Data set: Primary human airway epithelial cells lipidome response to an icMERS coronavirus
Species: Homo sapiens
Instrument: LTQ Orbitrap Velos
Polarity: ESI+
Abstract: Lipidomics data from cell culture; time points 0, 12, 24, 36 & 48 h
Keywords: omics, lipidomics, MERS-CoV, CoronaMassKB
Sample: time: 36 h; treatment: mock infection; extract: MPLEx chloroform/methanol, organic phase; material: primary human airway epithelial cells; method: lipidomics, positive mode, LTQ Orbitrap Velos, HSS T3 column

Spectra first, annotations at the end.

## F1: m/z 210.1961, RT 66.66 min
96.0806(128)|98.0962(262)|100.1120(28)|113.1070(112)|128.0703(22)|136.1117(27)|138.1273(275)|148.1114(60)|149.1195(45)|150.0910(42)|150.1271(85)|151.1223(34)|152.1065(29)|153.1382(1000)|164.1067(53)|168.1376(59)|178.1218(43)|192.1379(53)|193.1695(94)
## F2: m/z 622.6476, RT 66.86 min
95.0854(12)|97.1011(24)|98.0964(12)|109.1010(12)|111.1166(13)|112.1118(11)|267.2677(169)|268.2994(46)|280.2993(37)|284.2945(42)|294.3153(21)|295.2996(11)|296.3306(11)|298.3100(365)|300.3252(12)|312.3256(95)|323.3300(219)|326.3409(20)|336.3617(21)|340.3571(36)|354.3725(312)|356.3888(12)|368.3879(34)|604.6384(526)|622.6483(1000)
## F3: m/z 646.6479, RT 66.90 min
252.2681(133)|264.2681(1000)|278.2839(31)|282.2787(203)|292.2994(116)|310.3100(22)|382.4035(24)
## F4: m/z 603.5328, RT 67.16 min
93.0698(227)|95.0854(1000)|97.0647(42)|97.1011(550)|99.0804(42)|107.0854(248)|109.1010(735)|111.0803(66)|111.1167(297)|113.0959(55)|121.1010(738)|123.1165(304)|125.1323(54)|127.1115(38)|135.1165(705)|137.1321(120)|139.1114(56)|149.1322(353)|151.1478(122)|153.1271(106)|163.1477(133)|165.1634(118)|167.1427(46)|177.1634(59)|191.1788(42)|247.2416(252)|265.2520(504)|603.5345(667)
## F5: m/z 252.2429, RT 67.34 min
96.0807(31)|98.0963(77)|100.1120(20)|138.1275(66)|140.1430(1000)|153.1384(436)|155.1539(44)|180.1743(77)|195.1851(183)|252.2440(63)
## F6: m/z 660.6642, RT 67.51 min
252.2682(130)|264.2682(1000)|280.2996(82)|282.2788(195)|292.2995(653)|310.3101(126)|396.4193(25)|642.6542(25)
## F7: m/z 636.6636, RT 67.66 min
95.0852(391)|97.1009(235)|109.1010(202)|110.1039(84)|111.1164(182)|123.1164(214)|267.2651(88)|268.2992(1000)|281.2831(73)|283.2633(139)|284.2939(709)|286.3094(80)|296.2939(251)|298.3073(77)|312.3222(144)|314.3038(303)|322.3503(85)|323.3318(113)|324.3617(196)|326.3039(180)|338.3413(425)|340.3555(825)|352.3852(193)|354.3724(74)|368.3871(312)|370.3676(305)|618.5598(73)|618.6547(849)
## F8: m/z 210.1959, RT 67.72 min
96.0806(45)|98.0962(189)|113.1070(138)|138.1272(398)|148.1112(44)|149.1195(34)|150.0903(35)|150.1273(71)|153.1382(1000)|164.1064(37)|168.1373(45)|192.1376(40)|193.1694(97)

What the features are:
F1 (210.1961): C12H24N3+; most likely C12H23N3 as [M+H]+. No structure assigned.
Assigned peaks: 193.1695 C12H21N2+; 153.1382 C9H17N2+; 150.1271 C10H16N+; 138.1273 C9H16N+; 113.1070 C6H13N2+; 98.0962 C6H12N+; 96.0806 C6H10N+
F2 (622.6476): C41H84NO2+; most likely C41H83NO2 as [M+H]+. No structure assigned.
Assigned peaks: 622.6483 C41H84NO2+ (precursor); 604.6384 C41H82NO+; 368.3879 C24H50NO+; 354.3725 C23H48NO+; 340.3571 C22H46NO+; 336.3617 C23H46N+; 323.3300 C22H43O+; 312.3256 C20H42NO+; 298.3100 C19H40NO+; 284.2945 C18H38NO+; 280.2993 C19H38N+; 268.2994 C18H38N+; 267.2677 C18H35O+; 97.1011 C7H13+
F3 (646.6479): Head-group and chain ions give ceramide: Cer 18:1;O2/25:0, C43H85NO3, [M+H-H2O]+. Double-bond positions are not determined.
Assigned peaks: 292.2994 C20H38N+; 282.2787 C18H36NO+; 264.2681 C18H34N+; 252.2681 C17H34N+
F4 (603.5328): Ion formula C39H71O4+; adduct and structure open. Class: Glycerolipids.
Assigned peaks: 603.5345 C39H71O4+ (precursor); 265.2520 C18H33O+; 247.2416 C18H31+; 191.1788 C14H23+; 177.1634 C13H21+; 167.1427 C11H19O+; 165.1634 C12H21+; 163.1477 C12H19+; 153.1271 C10H17O+; 151.1478 C11H19+; 149.1322 C11H17+; 139.1114 C9H15O+; 137.1321 C10H17+; 135.1165 C10H15+; 125.1323 C9H17+; 123.1165 C9H15+; 121.1010 C9H13+; 113.0959 C7H13O+; 111.1167 C8H15+; 111.0803 C7H11O+; 109.1010 C8H13+; 107.0854 C8H11+; 99.0804 C6H11O+; 97.1011 C7H13+; 97.0647 C6H9O+; 95.0854 C7H11+; 93.0698 C7H9+
F5 (252.2429): C15H30N3+; most likely C15H29N3 as [M+H]+. No structure assigned.
Assigned peaks: 252.2440 C15H30N3+ (precursor); 195.1851 C12H23N2+; 180.1743 C12H22N+; 155.1539 C9H19N2+; 153.1384 C9H17N2+; 140.1430 C9H18N+; 138.1275 C9H16N+; 98.0963 C6H12N+
F6 (660.6642): Fragments are those of a ceramide. Mass fits Cer 44:1;O2, C44H87NO3, as [M+H-H2O]+.
Assigned peaks: 310.3101 C20H40NO+; 292.2995 C20H38N+; 282.2788 C18H36NO+; 280.2996 C19H38N+; 264.2682 C18H34N+; 252.2682 C17H34N+
F7 (636.6636): C42H86NO2+; most likely C42H85NO2 as [M+H]+. No structure assigned.
Candidates for C42H85NO2 [M+H]+, with the chance of each: N-[(2S,3R)-3-hydroxyoctadecan-2-yl]tetracosanamide, CCCCCCCCCCCCCCCCCCCCCCCC(=O)NC(C)C(O)CCCCCCCCCCCCCCC (0.15); not listed (0.85)
Assigned peaks: 618.6547 C42H84NO+; 370.3676 C23H48NO2+; 368.3871 C24H50NO+; 354.3724 C23H48NO+; 340.3555 C22H46NO+; 338.3413 C22H44NO+; 326.3039 C20H40NO2+; 324.3617 C22H46N+; 323.3318 C22H43O+; 314.3038 C19H40NO2+; 296.2939 C19H38NO+; 286.3094 C18H40NO+; 284.2939 C18H38NO+; 283.2633 C18H35O2+; 281.2831 C19H37O+; 268.2992 C18H38N+; 123.1164 C9H15+; 111.1164 C8H15+; 109.1010 C8H13+; 97.1009 C7H13+; 95.0852 C7H11+
F8 (210.1959): C12H24N3+; most likely C12H23N3 as [M+H]+. No structure assigned.
Assigned peaks: 193.1694 C12H21N2+; 153.1382 C9H17N2+; 150.1273 C10H16N+; 138.1272 C9H16N+; 113.1070 C6H13N2+; 98.0962 C6H12N+; 96.0806 C6H10N+
